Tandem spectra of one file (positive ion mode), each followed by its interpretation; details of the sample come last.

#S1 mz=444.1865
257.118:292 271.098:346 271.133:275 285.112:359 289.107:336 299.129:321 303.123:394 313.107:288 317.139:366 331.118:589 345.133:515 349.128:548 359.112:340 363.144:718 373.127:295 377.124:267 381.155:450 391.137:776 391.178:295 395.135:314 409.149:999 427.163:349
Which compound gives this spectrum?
C20H30NO10+; most likely C20H26O10 as [M+NH4]+. No structure assigned. Estimated probability 0.98. It comes off at 4.8 min.

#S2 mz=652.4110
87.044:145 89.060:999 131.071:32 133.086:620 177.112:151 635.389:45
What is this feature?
Level 3: C28H58O15 | [M+NH4]+ | HO-PEG14-OH or isomer | C(COCCOCCOCCOCCOCCOCCOCCO)OCCOCCOCCOCCOCCOCCO. It comes off at 4.8 min.

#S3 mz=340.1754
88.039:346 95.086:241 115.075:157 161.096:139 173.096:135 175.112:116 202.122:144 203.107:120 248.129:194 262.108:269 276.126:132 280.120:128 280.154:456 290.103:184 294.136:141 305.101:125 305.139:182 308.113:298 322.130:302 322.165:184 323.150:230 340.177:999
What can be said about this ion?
Main product ions: 280.154 C15H22NO4+, 262.108 C14H16NO4+, 88.039 C3H6NO2+. Composition C17H26NO6+; not identified further. Estimated probability 1.00. It comes off at 4.7 min.

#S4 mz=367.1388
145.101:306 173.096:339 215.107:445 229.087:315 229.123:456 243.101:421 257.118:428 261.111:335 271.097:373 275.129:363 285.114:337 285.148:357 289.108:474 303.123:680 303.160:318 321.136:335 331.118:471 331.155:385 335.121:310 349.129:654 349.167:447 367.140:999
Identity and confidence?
C18H23O8+; most likely C18H22O8 as [M+H]+. No structure assigned. Estimated probability 0.94. It comes off at 4.9 min.

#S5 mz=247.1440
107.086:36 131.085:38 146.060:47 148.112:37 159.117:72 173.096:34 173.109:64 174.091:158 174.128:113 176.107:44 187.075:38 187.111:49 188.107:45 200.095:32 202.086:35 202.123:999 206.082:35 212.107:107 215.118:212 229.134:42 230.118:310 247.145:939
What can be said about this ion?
Composition C14H19N2O2+; not identified further. Estimated probability 1.00. It comes off at 5.0 min.

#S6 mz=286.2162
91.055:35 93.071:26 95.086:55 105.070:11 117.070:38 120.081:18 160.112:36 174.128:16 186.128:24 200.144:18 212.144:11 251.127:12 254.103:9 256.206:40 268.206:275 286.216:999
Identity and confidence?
Composition C19H28NO+; not identified further. Estimated probability 1.00. It comes off at 4.7 min.

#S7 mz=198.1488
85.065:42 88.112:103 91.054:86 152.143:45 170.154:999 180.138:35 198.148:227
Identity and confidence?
Composition C11H20NO2+; not identified further. Estimated probability 1.00. It comes off at 4.8 min.

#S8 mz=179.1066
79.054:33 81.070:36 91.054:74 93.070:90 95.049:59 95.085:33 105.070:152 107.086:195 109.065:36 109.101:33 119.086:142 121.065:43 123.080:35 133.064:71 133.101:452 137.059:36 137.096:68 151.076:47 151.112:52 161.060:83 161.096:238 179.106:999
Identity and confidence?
Composition C11H15O2+; not identified further. Estimated probability 1.00. It comes off at 5.0 min.

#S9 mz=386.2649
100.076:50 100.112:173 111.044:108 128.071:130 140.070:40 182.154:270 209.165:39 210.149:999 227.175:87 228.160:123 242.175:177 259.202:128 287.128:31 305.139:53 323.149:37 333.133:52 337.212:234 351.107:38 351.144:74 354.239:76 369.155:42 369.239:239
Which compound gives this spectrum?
Fragments: 369.239 C19H33N2O5+, 337.212 C18H29N2O4+, 242.175 C13H24NO3+, 210.149 C12H20NO2+, 182.154 C11H20NO+, 100.112 C6H14N+. C19H36N3O5+; most likely C19H35N3O5 as [M+H]+. No structure assigned. Estimated probability 0.91. It comes off at 4.8 min.

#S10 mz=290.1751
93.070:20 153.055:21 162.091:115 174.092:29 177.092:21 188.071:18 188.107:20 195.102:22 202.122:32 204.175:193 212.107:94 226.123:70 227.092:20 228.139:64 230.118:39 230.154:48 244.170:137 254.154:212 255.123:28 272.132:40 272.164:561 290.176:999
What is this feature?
Composition C17H24NO3+; not identified further. Estimated probability 0.95. It comes off at 4.9 min.

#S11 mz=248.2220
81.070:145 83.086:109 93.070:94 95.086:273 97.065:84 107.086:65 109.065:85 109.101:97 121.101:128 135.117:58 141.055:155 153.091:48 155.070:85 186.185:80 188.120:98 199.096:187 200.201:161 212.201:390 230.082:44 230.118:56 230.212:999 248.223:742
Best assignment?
C13H30NO3+; most likely C13H29NO3 as [M+H]+. No structure assigned. Estimated probability 0.81. It comes off at 4.8 min.

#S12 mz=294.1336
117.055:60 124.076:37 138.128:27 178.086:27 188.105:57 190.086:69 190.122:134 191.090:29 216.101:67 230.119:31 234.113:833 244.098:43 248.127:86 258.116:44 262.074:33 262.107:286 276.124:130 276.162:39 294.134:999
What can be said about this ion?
Composition C15H20NO5+; not identified further. Estimated probability 1.00. It comes off at 4.8 min.

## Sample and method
Source given for the study: environmental samples
Mass spectrometer: Q Exactive
Preparation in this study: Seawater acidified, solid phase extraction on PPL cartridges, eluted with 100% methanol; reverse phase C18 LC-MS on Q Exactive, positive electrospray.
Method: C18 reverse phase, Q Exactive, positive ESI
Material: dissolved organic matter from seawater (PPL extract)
Extract: solid phase extraction (PPL), methanol
Dataset: Lab ETNP 2017 and 2018
Keywords: DOM, marine metabolomes
